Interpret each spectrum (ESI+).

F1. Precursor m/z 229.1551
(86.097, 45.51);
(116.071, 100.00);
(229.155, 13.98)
Likely formula C11H20N2O3 ([M+H]+, ion C11H21N2O3+). Class: Carboxylic acids and derivatives. Estimated probability 0.99. Elutes at 2.0 min.
Peaks: 86.097 = C5H12N+; 116.071 = C5H10NO2+; 229.155 = C11H21N2O3+ (precursor)
Chance of each structure for C11H20N2O3 [M+H]+: H-Ile-Pro-OH, CCC(C)C(N)C(=O)N1CCCC1C(=O)O: 29%; Leucylproline, CC(C)CC(N)C(=O)N1CCCC1C(=O)O: 17%; other: 54%

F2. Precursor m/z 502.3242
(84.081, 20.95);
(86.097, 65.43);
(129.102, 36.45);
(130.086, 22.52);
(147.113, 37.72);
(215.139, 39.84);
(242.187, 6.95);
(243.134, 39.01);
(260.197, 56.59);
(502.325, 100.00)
Likely formula C23H43N5O7 ([M+H]+, ion C23H44N5O7+). Class: Polypeptides. Estimated probability 0.99. Elutes at 2.0 min.
Peaks: 84.081 = C5H10N+; 86.097 = C5H12N+; 129.102 = C6H13N2O+; 130.086 = C6H12NO2+; 147.113 = C6H15N2O2+; 215.139 = C10H19N2O3+; 242.187 = C12H24N3O2+; 243.134 = C11H19N2O4+; 260.197 = C12H26N3O3+; 502.325 = C23H44N5O7+ (precursor)

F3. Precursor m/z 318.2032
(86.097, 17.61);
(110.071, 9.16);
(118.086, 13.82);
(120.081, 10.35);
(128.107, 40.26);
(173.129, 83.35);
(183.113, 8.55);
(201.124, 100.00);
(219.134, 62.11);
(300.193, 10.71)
Likely formula C14H27N3O5 ([M+H]+, ion C14H28N3O5+). Estimated probability 1.00. Elutes at 2.0 min.
Peaks: 86.097 = C5H12N+; 110.071 = C5H8N3+; 118.086 = C5H12NO2+; 120.081 = C8H10N+; 128.107 = C7H14NO+; 173.129 = C8H17N2O2+; 183.113 = C9H15N2O2+; 201.124 = C9H17N2O3+; 219.134 = C9H19N2O4+ (loss of C5H9NO); 300.193 = C14H26N3O4+ (loss of H2O)
Chance of each structure for C14H27N3O5 [M+H]+: Val-Thr-Val, CC(C)C(N)C(=O)NC(C(=O)NC(C(=O)O)C(C)C)C(C)O: 24%; other: 76%

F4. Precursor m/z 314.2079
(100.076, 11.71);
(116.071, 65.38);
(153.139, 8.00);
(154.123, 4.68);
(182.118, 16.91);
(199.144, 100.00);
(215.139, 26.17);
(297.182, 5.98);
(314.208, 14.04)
Likely formula C15H27N3O4 ([M+H]+, ion C15H28N3O4+). Class: Carboxylic acids and derivatives. Estimated probability 0.99. Elutes at 2.0 min.
Peaks: 100.076 = C5H10NO+; 116.071 = C5H10NO2+; 153.139 = C9H17N2+; 154.123 = C9H16NO+; 182.118 = C10H16NO2+; 199.144 = C10H19N2O2+; 215.139 = C10H19N2O3+ (loss of C5H9NO); 297.182 = C15H25N2O4+ (loss of NH3); 314.208 = C15H28N3O4+ (precursor)

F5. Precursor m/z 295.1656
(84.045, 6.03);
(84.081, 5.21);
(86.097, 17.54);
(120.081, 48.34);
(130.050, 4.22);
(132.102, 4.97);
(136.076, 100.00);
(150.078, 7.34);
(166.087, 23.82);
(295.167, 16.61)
C15H22N2O4, [M+H]+: H-Tyr-Leu-OH or an isomer (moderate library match). CC(C)CC(NC(=O)C(N)Cc1ccc(O)cc1)C(=O)O. Belongs to Carboxylic acids and derivatives. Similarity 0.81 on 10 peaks. Elutes at 2.1 min.
Peaks: 84.045 = C4H6NO+; 84.081 = C5H10N+; 86.097 = C5H12N+; 120.081 = C8H10N+; 132.102 = C6H14NO2+; 136.076 = C8H10NO+; 166.087 = C9H12NO2+; 295.167 = C15H23N2O4+ (precursor)

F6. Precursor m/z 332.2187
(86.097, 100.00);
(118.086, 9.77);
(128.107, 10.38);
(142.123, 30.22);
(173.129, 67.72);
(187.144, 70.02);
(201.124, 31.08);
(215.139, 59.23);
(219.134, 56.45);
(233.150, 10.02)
Likely formula C15H29N3O5 ([M+H]+, ion C15H30N3O5+). Class: Polypeptides. Estimated probability 0.96. Elutes at 2.1 min.
Peaks: 86.097 = C5H12N+; 118.086 = C5H12NO2+; 128.107 = C7H14NO+; 142.123 = C8H16NO+; 173.129 = C8H17N2O2+; 187.144 = C9H19N2O2+; 201.124 = C9H17N2O3+; 215.139 = C10H19N2O3+; 219.134 = C9H19N2O4+; 233.150 = C10H21N2O4+ (loss of C5H9NO)
Chance of each structure for C15H29N3O5 [M+H]+: Val-Thr-Ile, CCC(C)C(NC(=O)C(NC(=O)C(N)C(C)C)C(C)O)C(=O)O: 8%; Val-Thr-Leu, CC(C)CC(NC(=O)C(NC(=O)C(N)C(C)C)C(C)O)C(=O)O: 6%; other: 86%

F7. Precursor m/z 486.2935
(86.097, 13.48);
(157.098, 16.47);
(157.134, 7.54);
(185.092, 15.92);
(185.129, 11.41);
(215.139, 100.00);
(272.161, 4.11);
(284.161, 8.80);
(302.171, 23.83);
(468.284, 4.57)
Likely formula C22H39N5O7 ([M+H]+, ion C22H40N5O7+). Class: Polypeptides. Estimated probability 0.96. Elutes at 2.1 min.
Peaks: 86.097 = C5H12N+; 157.098 = C7H13N2O2+; 157.134 = C8H17N2O+; 185.092 = C8H13N2O3+; 185.129 = C9H17N2O2+; 215.139 = C10H19N2O3+; 272.161 = C12H22N3O4+; 284.161 = C13H22N3O4+; 302.171 = C13H24N3O5+
Chance of each structure for C22H39N5O7 [M+H]+: CC(C)CC(NC(=O)C(C)N)C(=O)NC(CO)C(=O)N1CCCC1C(=O)NC(C(=O)O)C(C)C (in silico): 6%; CC(C)CC(N)C(=O)NC(C)C(=O)NC(CO)C(=O)N1CCCC1C(=O)NC(C(=O)O)C(C)C (in silico): 6%; other: 88%

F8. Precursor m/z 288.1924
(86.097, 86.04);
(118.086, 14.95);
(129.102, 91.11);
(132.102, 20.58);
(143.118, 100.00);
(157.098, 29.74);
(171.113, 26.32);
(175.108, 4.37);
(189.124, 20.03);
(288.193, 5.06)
Likely formula C13H25N3O4 ([M+H]+, ion C13H26N3O4+). Estimated probability 0.97. Elutes at 2.1 min.
Peaks: 86.097 = C5H12N+; 118.086 = C5H12NO2+; 129.102 = C6H13N2O+; 132.102 = C6H14NO2+; 143.118 = C7H15N2O+; 157.098 = C7H13N2O2+; 171.113 = C8H15N2O2+; 175.108 = C7H15N2O3+; 189.124 = C8H17N2O3+ (loss of C5H9NO); 288.193 = C13H26N3O4+ (precursor)
Chance of each structure for C13H25N3O4 [M+H]+: Gly-Val-Leu, CC(C)CC(NC(=O)C(NC(=O)CN)C(C)C)C(=O)O: 10%; Gly-Leu-Val, CC(C)CC(NC(=O)CN)C(=O)NC(C(=O)O)C(C)C: 8%; Leu-Gly-Val, CC(C)CC(N)C(=O)NCC(=O)NC(C(=O)O)C(C)C: 7%; Gly-Ile-Val, CCC(C)C(NC(=O)CN)C(=O)NC(C(=O)O)C(C)C: 6%; Gly-Val-Ile, CCC(C)C(NC(=O)C(NC(=O)CN)C(C)C)C(=O)O: 5%; other: 64%

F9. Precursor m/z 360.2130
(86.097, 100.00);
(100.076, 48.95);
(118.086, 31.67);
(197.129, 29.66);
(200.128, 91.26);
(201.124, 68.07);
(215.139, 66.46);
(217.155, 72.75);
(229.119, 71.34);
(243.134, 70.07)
Likely formula C16H29N3O6 ([M+H]+, ion C16H30N3O6+). Estimated probability 0.96. Elutes at 2.1 min.
Peaks: 86.097 = C5H12N+; 100.076 = C5H10NO+; 118.086 = C5H12NO2+; 197.129 = C10H17N2O2+; 200.128 = C10H18NO3+; 201.124 = C9H17N2O3+; 215.139 = C10H19N2O3+; 217.155 = C10H21N2O3+; 229.119 = C10H17N2O4+; 243.134 = C11H19N2O4+

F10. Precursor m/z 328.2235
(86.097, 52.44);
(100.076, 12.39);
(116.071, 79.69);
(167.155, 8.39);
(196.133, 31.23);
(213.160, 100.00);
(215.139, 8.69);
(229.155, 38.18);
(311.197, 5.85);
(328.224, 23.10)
Likely formula C16H29N3O4 ([M+H]+, ion C16H30N3O4+). Class: Carboxylic acids and derivatives. Estimated probability 0.98. Elutes at 2.1 min.
Peaks: 86.097 = C5H12N+; 100.076 = C5H10NO+; 116.071 = C5H10NO2+; 167.155 = C10H19N2+; 196.133 = C11H18NO2+; 213.160 = C11H21N2O2+; 215.139 = C10H19N2O3+; 229.155 = C11H21N2O3+ (loss of C5H9NO); 311.197 = C16H27N2O4+ (loss of NH3); 328.224 = C16H30N3O4+ (precursor)
Chance of each structure for C16H29N3O4 [M+H]+: Val-Leu-Pro, CC(C)CC(NC(=O)C(N)C(C)C)C(=O)N1CCCC1C(=O)O: 15%; Val-Ile-Pro, CCC(C)C(NC(=O)C(N)C(C)C)C(=O)N1CCCC1C(=O)O: 10%; Ile-Val-Pro, CCC(C)C(N)C(=O)NC(C(=O)N1CCCC1C(=O)O)C(C)C: 5%; Leu-Val-Pro, CC(C)CC(N)C(=O)NC(C(=O)N1CCCC1C(=O)O)C(C)C: 5%; other: 65%

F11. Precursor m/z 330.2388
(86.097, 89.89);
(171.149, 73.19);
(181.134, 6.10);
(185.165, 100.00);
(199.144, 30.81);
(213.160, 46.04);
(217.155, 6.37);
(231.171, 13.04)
Likely formula C16H31N3O4 ([M+H]+, ion C16H32N3O4+). Estimated probability 0.97. Elutes at 2.1 min.
Peaks: 86.097 = C5H12N+; 171.149 = C9H19N2O+; 181.134 = C10H17N2O+; 185.165 = C10H21N2O+; 199.144 = C10H19N2O2+; 213.160 = C11H21N2O2+; 217.155 = C10H21N2O3+; 231.171 = C11H23N2O3+ (loss of C5H9NO)
Chance of each structure for C16H31N3O4 [M+H]+: Leu-Val-Val, CC(C)CC(N)C(=O)NC(C(=O)NC(C(=O)O)C(C)C)C(C)C: 8%; Ile-Val-Val, CCC(C)C(N)C(=O)NC(C(=O)NC(C(=O)O)C(C)C)C(C)C: 4%; other: 88%

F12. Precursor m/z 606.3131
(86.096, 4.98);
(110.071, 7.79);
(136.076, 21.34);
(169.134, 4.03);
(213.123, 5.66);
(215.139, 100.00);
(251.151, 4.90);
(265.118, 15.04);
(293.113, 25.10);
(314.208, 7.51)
Ion formula C29H44N5O9+; adduct and structure open. Estimated probability 0.99. Elutes at 2.2 min.
Peaks: 86.096 = C5H12N+; 110.071 = C5H8N3+; 136.076 = C8H10NO+; 169.134 = C9H17N2O+; 213.123 = C10H17N2O3+; 215.139 = C10H19N2O3+; 251.151 = C12H19N4O2+; 265.118 = C13H17N2O4+; 293.113 = C14H17N2O5+; 314.208 = C15H28N3O4+

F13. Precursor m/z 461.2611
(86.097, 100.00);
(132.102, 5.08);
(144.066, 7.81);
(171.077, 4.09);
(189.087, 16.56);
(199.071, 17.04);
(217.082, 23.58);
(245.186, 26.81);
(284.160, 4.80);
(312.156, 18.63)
Likely formula C20H36N4O8 ([M+H]+, ion C20H37N4O8+). Class: Polypeptides. Estimated probability 0.97. Elutes at 2.2 min.
Peaks: 86.097 = C5H12N+; 132.102 = C6H14NO2+; 144.066 = C6H10NO3+; 171.077 = C7H11N2O3+; 189.087 = C7H13N2O4+; 199.071 = C8H11N2O4+; 217.082 = C8H13N2O5+; 245.186 = C12H25N2O3+; 312.156 = C14H22N3O5+

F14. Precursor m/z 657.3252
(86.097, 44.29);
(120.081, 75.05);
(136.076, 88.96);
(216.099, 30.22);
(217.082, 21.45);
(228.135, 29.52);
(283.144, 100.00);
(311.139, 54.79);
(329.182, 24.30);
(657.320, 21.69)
Likely formula C32H44N6O9 ([M+H]+, ion C32H45N6O9+). Class: Carboxylic acids and derivatives. Estimated probability 1.00. Elutes at 2.2 min.
Peaks: 86.097 = C5H12N+; 120.081 = C8H10N+; 136.076 = C8H10NO+; 216.099 = C8H14N3O4+; 217.082 = C8H13N2O5+; 228.135 = C10H18N3O3+; 283.144 = C17H19N2O2+; 311.139 = C18H19N2O3+; 657.320 = C32H45N6O9+ (precursor)
Chance of each structure for C32H44N6O9 [M+H]+: CC(C)CC(NC(=O)C(Cc1ccc(O)cc1)NC(=O)C(N)Cc1ccccc1)C(=O)NC(CC(N)=O)C(=O)NC(C(=O)O)C(C)O (in silico): 19%; other: 81%

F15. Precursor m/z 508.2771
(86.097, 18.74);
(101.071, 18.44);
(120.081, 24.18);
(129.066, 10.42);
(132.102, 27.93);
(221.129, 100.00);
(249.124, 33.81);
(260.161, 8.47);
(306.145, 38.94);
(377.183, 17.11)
Likely formula C24H37N5O7 ([M+H]+, ion C24H38N5O7+). Class: Polypeptides. Estimated probability 0.99. Elutes at 2.2 min.
Peaks: 86.097 = C5H12N+; 101.071 = C4H9N2O+; 120.081 = C8H10N+; 129.066 = C5H9N2O2+; 132.102 = C6H14NO2+; 221.129 = C12H17N2O2+; 249.124 = C13H17N2O3+; 260.161 = C11H22N3O4+; 306.145 = C15H20N3O4+; 377.183 = C18H25N4O5+
Chance of each structure for C24H37N5O7 [M+H]+: CC(C)CC(NC(=O)C(C)NC(=O)CNC(=O)C(Cc1ccccc1)NC(=O)C(N)C(C)O)C(=O)O (in silico): 14%; CCC(C)C(NC(=O)C(C)NC(=O)CNC(=O)C(Cc1ccccc1)NC(=O)C(N)C(C)O)C(=O)O (in silico): 4%; other: 82%

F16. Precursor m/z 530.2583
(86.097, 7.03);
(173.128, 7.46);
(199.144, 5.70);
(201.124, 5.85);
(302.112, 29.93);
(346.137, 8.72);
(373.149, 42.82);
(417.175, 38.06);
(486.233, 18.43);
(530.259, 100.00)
Likely formula C24H37N5O7 ([M+Na]+, ion C24H37N5NaO7+). Class: Polypeptides. This ion alone may not settle the call. Estimated probability 0.91. Elutes at 2.2 min.
Peaks: 86.097 = C5H12N+; 173.128 = C8H17N2O2+; 199.144 = C10H19N2O2+; 201.124 = C9H17N2O3+; 302.112 = C13H17N3NaO4+; 373.149 = C16H22N4NaO5+; 417.175 = C18H26N4NaO6+; 486.233 = C22H33N5NaO6+ (loss of C2H4O); 530.259 = C24H37N5NaO7+ (precursor)

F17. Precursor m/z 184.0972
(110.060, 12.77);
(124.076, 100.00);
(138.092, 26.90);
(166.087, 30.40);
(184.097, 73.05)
Likely formula C9H13NO3 ([M+H]+, ion C9H14NO3+). Estimated probability 0.92. Elutes at 2.2 min.
Peaks: 110.060 = C6H8NO+ (loss of C3H6O2); 124.076 = C7H10NO+ (loss of C2H4O2); 138.092 = C8H12NO+ (loss of CH2O2); 166.087 = C9H12NO2+ (loss of H2O); 184.097 = C9H14NO3+ (precursor)
Chance of each structure for C9H13NO3 [M+H]+: CC1(C)OC(=O)C2C(=O)NCCC21: 7%; O=C(O)CC12CCCN1C(=O)CC2 (in silico): 4%; other: 89%

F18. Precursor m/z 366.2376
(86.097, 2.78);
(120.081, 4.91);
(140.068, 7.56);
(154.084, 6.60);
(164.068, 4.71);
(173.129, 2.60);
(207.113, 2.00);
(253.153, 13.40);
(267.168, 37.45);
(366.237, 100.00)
Likely formula C17H33N3O4 ([M+Na]+, ion C17H33N3NaO4+). Estimated probability 0.98. Elutes at 2.2 min.
Peaks: 86.097 = C5H12N+; 120.081 = C8H10N+; 140.068 = C5H11NNaO2+; 154.084 = C6H13NNaO2+; 164.068 = C7H11NNaO2+; 173.129 = C8H17N2O2+; 253.153 = C11H22N2NaO3+; 267.168 = C12H24N2NaO3+ (loss of C5H9NO); 366.237 = C17H33N3NaO4+ (precursor)

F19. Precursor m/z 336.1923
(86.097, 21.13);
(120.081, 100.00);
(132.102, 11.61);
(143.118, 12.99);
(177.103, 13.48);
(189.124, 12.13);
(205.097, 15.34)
Likely formula C17H25N3O4 ([M+H]+, ion C17H26N3O4+). Estimated probability 0.97. Elutes at 2.3 min.
Peaks: 86.097 = C5H12N+; 120.081 = C8H10N+; 132.102 = C6H14NO2+; 143.118 = C7H15N2O+; 177.103 = C10H13N2O+; 189.124 = C8H17N2O3+; 205.097 = C11H13N2O2+
Chance of each structure for C17H25N3O4 [M+H]+: Gly-Phe-Leu, CC(C)CC(NC(=O)C(Cc1ccccc1)NC(=O)CN)C(=O)O: 20%; Gly-Phe-Ile, CCC(C)C(NC(=O)C(Cc1ccccc1)NC(=O)CN)C(=O)O: 6%; Phe-Gly-Leu, CC(C)CC(NC(=O)CNC(=O)C(N)Cc1ccccc1)C(=O)O: 3%; other: 71%

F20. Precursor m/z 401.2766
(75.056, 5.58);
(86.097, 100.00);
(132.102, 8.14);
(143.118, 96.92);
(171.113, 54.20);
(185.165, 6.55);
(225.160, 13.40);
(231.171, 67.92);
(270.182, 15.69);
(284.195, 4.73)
Likely formula C19H36N4O5 ([M+H]+, ion C19H37N4O5+). Estimated probability 0.91. Elutes at 2.3 min.
Peaks: 75.056 = C2H7N2O+; 86.097 = C5H12N+; 132.102 = C6H14NO2+; 143.118 = C7H15N2O+; 171.113 = C8H15N2O2+; 185.165 = C10H21N2O+; 225.160 = C12H21N2O2+; 231.171 = C11H23N2O3+; 270.182 = C13H24N3O3+

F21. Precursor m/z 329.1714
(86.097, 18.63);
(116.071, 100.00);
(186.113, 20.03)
Likely formula C15H24N2O6 ([M+H]+, ion C15H25N2O6+). Class: Carboxylic acids and derivatives. Estimated probability 1.00. Elutes at 2.3 min.
Peaks: 86.097 = C5H12N+; 116.071 = C5H10NO2+; 186.113 = C9H16NO3+
Chance of each structure for C15H24N2O6 [M+H]+: CCC(C)C(NC(=O)CCC(=O)O)C(=O)N1CCCC1C(=O)O (in silico): 16%; CC(C)CC(NC(=O)CC(O)C=O)C(=O)N1CCCC1C(=O)O: 5%; other: 79%

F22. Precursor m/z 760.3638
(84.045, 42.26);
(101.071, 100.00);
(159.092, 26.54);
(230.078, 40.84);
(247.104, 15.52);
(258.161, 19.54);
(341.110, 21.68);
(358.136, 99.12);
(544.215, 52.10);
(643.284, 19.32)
Likely formula C34H49N9O11 ([M+H]+, ion C34H50N9O11+). Class: Polypeptides. Estimated probability 0.95. Elutes at 2.3 min.
Peaks: 84.045 = C4H6NO+; 101.071 = C4H9N2O+; 159.092 = C10H11N2+; 230.078 = C8H12N3O5+; 247.104 = C8H15N4O5+; 258.161 = C15H20N3O+; 341.110 = C13H17N4O7+; 358.136 = C13H20N5O7+; 544.215 = C24H30N7O8+; 643.284 = C29H39N8O9+
Chance of each structure for C34H49N9O11 [M+H]+: CC(C)C(NC(=O)C(NC(=O)C(Cc1c[nH]c2ccccc12)NC(=O)C(CCC(N)=O)NC(=O)C(CC(=O)O)NC(=O)C(N)CC(N)=O)C(C)C)C(=O)O (in silico): 20%; other: 80%

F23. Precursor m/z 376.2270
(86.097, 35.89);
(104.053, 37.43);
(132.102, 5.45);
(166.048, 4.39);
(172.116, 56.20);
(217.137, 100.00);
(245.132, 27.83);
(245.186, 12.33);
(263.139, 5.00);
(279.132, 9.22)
Likely formula C17H33N3O4S ([M+H]+, ion C17H34N3O4S+). Class: Carboxylic acids and derivatives. Estimated probability 0.97. Elutes at 2.3 min.
Peaks: 86.097 = C5H12N+; 104.053 = C4H10NS+; 132.102 = C6H14NO2+; 172.116 = C9H18NS+; 217.137 = C10H21N2OS+; 245.132 = C11H21N2O2S+; 245.186 = C12H25N2O3+

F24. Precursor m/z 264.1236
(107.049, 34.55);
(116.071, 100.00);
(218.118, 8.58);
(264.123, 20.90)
Likely formula C14H17NO4 ([M+H]+, ion C14H18NO4+). Class: Carboxylic acids and derivatives. Estimated probability 1.00. Elutes at 2.3 min.
Peaks: 107.049 = C7H7O+; 116.071 = C5H10NO2+; 218.118 = C13H16NO2+ (loss of CH2O2); 264.123 = C14H18NO4+ (precursor)
Chance of each structure for C14H17NO4 [M+H]+: O=C(O)C1CCCN1C(=O)CCc1ccc(O)cc1 (in silico): 21%; other: 79%

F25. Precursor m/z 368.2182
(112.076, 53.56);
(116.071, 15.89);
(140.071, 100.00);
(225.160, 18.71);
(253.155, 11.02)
Likely formula C18H29N3O5 ([M+H]+, ion C18H30N3O5+). Class: Polypeptides. Estimated probability 1.00. Elutes at 2.3 min.
Peaks: 112.076 = C6H10NO+; 116.071 = C5H10NO2+; 140.071 = C7H10NO2+; 225.160 = C12H21N2O2+; 253.155 = C13H21N2O3+
Chance of each structure for C18H29N3O5 [M+H]+: CCC(C)C(NC(=O)C1CCCN1C(C)=O)C(=O)N1CCCC1C(=O)O (in silico): 16%; CC(=O)N1CCCC1C(=O)NC(CC(C)C)C(=O)N1CCCC1C(=O)O (in silico): 9%; other: 75%

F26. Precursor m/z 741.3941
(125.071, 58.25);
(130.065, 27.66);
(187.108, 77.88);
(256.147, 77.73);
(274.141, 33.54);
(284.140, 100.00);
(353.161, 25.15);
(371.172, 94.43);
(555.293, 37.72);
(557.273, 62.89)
Likely formula C36H52N8O9 ([M+H]+, ion C36H53N8O9+). Class: Polypeptides. Estimated probability 0.97. Elutes at 2.4 min.
Peaks: 125.071 = C6H9N2O+; 130.065 = C9H8N+; 187.108 = C8H15N2O3+; 256.147 = C17H20O2+•; 274.141 = C12H16N7O+; 284.140 = C16H18N3O2+; 353.161 = C19H21N4O3+; 371.172 = C19H23N4O4+; 555.293 = C28H39N6O6+; 557.273 = C27H37N6O7+
Chance of each structure for C36H52N8O9 [M+H]+: CCC(C)C(NC(=O)C(C)N)C(=O)N1CCCC1C(=O)NC(Cc1c[nH]c2ccccc12)C(=O)NC(CO)C(=O)N1CCCC1C(=O)NC(C)C(=O)O (in silico): 12%; other: 88%

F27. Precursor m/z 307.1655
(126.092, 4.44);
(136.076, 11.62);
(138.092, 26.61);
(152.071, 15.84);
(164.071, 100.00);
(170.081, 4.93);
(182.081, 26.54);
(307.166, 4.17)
Ion formula C16H23N2O4+; adduct and structure open. Estimated probability 0.99. Elutes at 2.4 min.
Peaks: 126.092 = C7H12NO+; 136.076 = C8H10NO+; 138.092 = C8H12NO+; 152.071 = C8H10NO2+; 164.071 = C9H10NO2+; 170.081 = C8H12NO3+; 182.081 = C9H12NO3+; 307.166 = C16H23N2O4+ (precursor)

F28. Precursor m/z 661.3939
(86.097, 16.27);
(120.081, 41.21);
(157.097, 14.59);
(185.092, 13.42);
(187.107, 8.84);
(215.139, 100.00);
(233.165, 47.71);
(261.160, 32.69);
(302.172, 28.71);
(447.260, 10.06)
Likely formula C33H52N6O8 ([M+H]+, ion C33H53N6O8+). Class: Polypeptides. Estimated probability 0.96. Elutes at 2.4 min.
Peaks: 86.097 = C5H12N+; 120.081 = C8H10N+; 157.097 = C7H13N2O2+; 185.092 = C8H13N2O3+; 187.107 = C8H15N2O3+; 215.139 = C10H19N2O3+; 233.165 = C14H21N2O+; 261.160 = C15H21N2O2+; 302.172 = C13H24N3O5+; 447.260 = C23H35N4O5+
Chance of each structure for C33H52N6O8 [M+H]+: CC(C)CC(NC(=O)C(N)Cc1ccccc1)C(=O)NC(C(=O)NC(CO)C(=O)N1CCCC1C(=O)NC(C(=O)O)C(C)C)C(C)C (in silico): 14%; other: 86%

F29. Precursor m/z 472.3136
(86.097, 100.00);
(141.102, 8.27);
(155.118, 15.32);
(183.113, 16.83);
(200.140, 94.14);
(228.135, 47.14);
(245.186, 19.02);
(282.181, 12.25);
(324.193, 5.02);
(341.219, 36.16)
Likely formula C22H41N5O6 ([M+H]+, ion C22H42N5O6+). Estimated probability 0.98. Elutes at 2.4 min.
Peaks: 86.097 = C5H12N+; 141.102 = C7H13N2O+; 155.118 = C8H15N2O+; 183.113 = C9H15N2O2+; 200.140 = C9H18N3O2+; 228.135 = C10H18N3O3+; 245.186 = C12H25N2O3+; 282.181 = C14H24N3O3+; 324.193 = C16H26N3O4+; 341.219 = C16H29N4O4+

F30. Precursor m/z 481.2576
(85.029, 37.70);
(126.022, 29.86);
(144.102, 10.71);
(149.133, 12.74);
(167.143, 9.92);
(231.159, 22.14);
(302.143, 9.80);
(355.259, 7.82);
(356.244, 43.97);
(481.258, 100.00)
Likely formula C21H40N2O8S ([M+H]+, ion C21H41N2O8S+). Class: Fatty Acyls. Estimated probability 0.94. Elutes at 2.4 min.
Peaks: 85.029 = C4H5O2+; 126.022 = C2H8NO3S+; 144.102 = C7H14NO2+; 149.133 = C11H17+; 167.143 = C11H19O+; 231.159 = C12H23O4+; 302.143 = C14H24NO4S+; 355.259 = C19H35N2O4+; 356.244 = C19H34NO5+; 481.258 = C21H41N2O8S+ (precursor)
Chance of each structure for C21H40N2O8S [M+H]+: C[N+](C)(C)CC(CC(=O)[O-])OC(=O)CCCCCCCCCCC(=O)NCCS(=O)(=O)O (in silico): 22%; other: 78%

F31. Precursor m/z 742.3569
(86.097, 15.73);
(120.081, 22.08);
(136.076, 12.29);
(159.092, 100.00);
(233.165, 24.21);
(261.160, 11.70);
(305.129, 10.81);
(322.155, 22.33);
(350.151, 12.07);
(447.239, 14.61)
Likely formula C39H47N7O8 ([M+H]+, ion C39H48N7O8+). Estimated probability 0.99. Elutes at 2.5 min.
Peaks: 86.097 = C5H12N+; 120.081 = C8H10N+; 136.076 = C8H10NO+; 159.092 = C10H11N2+; 233.165 = C14H21N2O+; 261.160 = C15H21N2O2+; 305.129 = C19H17N2O2+; 322.155 = C19H20N3O2+; 350.151 = C20H20N3O3+

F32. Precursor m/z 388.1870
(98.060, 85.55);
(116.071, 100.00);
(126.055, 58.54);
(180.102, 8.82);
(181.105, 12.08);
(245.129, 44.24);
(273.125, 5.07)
Likely formula C20H25N3O5 ([M+H]+, ion C20H26N3O5+). Class: Carboxylic acids and derivatives. Estimated probability 1.00. Elutes at 2.5 min.
Peaks: 98.060 = C5H8NO+; 116.071 = C5H10NO2+; 126.055 = C6H8NO2+; 180.102 = C10H14NO2+; 245.129 = C14H17N2O2+
Chance of each structure for C20H25N3O5 [M+H]+: O=CN1CCCC1C(=O)NC(Cc1ccccc1)C(=O)N1CCCC1C(=O)O (in silico): 20%; O=C1CCN(C(=O)NC(Cc2ccccc2)C(=O)N2CCCC2C(=O)O)CC1: 3%; other: 77%

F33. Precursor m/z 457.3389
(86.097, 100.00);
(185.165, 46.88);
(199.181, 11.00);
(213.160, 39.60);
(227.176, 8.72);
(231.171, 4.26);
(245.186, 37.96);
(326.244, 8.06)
Likely formula C23H44N4O5 ([M+H]+, ion C23H45N4O5+). Estimated probability 0.98. Elutes at 2.5 min.
Peaks: 86.097 = C5H12N+; 185.165 = C10H21N2O+; 199.181 = C11H23N2O+; 213.160 = C11H21N2O2+; 227.176 = C12H23N2O2+; 231.171 = C11H23N2O3+; 245.186 = C12H25N2O3+; 326.244 = C17H32N3O3+

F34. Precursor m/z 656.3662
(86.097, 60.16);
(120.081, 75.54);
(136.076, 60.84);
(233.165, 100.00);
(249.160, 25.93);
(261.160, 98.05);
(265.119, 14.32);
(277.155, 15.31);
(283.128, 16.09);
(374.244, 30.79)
Likely formula C34H49N5O8 ([M+H]+, ion C34H50N5O8+). Estimated probability 1.00. Elutes at 2.5 min.
Peaks: 86.097 = C5H12N+; 120.081 = C8H10N+; 136.076 = C8H10NO+; 233.165 = C14H21N2O+; 249.160 = C14H21N2O2+; 261.160 = C15H21N2O2+; 265.119 = C13H17N2O4+; 277.155 = C15H21N2O3+; 374.244 = C21H32N3O3+
Chance of each structure for C34H49N5O8 [M+H]+: CC(C)CC(NC(=O)C(N)Cc1ccccc1)C(=O)NC(CC(C)C)C(=O)NC(Cc1ccc(O)cc1)C(=O)NC(C(=O)O)C(C)O (in silico): 11%; other: 89%

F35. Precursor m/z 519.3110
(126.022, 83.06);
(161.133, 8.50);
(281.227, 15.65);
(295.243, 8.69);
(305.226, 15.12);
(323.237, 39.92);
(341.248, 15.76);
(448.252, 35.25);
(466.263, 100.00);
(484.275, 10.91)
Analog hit: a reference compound | CC(CCC(=O)O)C1CCC2C3C(O)CC4CC(NCCS(=O)(=O)O)CCC4(C)C3CCC12C | [M+NH4]+ | delta +1.9793 | +O -CH2. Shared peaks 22, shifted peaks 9. Ion C25H47N2O7S+, neutral C25H43NO7S. The formula is firmer than the structure. Elutes at 2.5 min.
Peaks: 126.022 = C2H8NO3S+; 161.133 = C12H17+; 341.248 = C23H33O2+; 448.252 = C25H38NO4S+ (loss of H9NO3); 466.263 = C25H40NO5S+ (loss of 2 H2O + NH3)

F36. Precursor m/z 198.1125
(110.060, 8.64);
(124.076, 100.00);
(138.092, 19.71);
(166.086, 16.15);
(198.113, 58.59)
Likely formula C10H15NO3 ([M+H]+, ion C10H16NO3+). Estimated probability 0.73. Elutes at 2.5 min.
Peaks: 110.060 = C6H8NO+ (loss of C4H8O2); 124.076 = C7H10NO+ (loss of C3H6O2); 138.092 = C8H12NO+ (loss of C2H4O2); 166.086 = C9H12NO2+ (loss of CH4O); 198.113 = C10H16NO3+ (precursor)

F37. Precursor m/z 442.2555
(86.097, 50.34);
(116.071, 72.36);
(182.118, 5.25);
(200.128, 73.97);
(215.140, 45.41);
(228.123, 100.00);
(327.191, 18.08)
Likely formula C21H35N3O7 ([M+H]+, ion C21H36N3O7+). Class: Carboxylic acids and derivatives. Estimated probability 0.98. Elutes at 2.5 min.
Peaks: 86.097 = C5H12N+; 116.071 = C5H10NO2+; 182.118 = C10H16NO2+; 200.128 = C10H18NO3+; 215.140 = C10H19N2O3+; 228.123 = C11H18NO4+; 327.191 = C16H27N2O5+
Chance of each structure for C21H35N3O7 [M+H]+: CC(C)CC(NC(=O)CCCC(=O)O)C(=O)NC(C(=O)N1CCCC1C(=O)O)C(C)C (in silico): 7%; CCC(C)C(NC(=O)CCCC(=O)O)C(=O)NC(C(=O)N1CCCC1C(=O)O)C(C)C (in silico): 4%; COC(=O)CCC(=O)NC(CC(C)C)C(=O)NC(C(=O)N1CCCC1C(=O)O)C(C)C: 4%; other: 85%

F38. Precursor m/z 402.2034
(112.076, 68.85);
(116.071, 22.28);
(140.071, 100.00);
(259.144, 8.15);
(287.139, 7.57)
Likely formula C21H27N3O5 ([M+H]+, ion C21H28N3O5+). Class: Polypeptides. Estimated probability 1.00. Elutes at 2.5 min.
Peaks: 112.076 = C6H10NO+; 116.071 = C5H10NO2+; 140.071 = C7H10NO2+; 259.144 = C15H19N2O2+; 287.139 = C16H19N2O3+
Chance of each structure for C21H27N3O5 [M+H]+: CC(=O)N1CCCC1C(=O)NC(Cc1ccccc1)C(=O)N1CCCC1C(=O)O (in silico): 20%; other: 80%

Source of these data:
Source: Mus musculus
Mass spectrometer: Q Exactive
Preparation in this study: Fecal extracts analysed by untargeted LC-MS/MS on a Q Exactive.
Sample metadata: material: feces; medium: high-fat diet; treatment: BSH active (BSH+)
Title: BSH diet mouse fecal QE
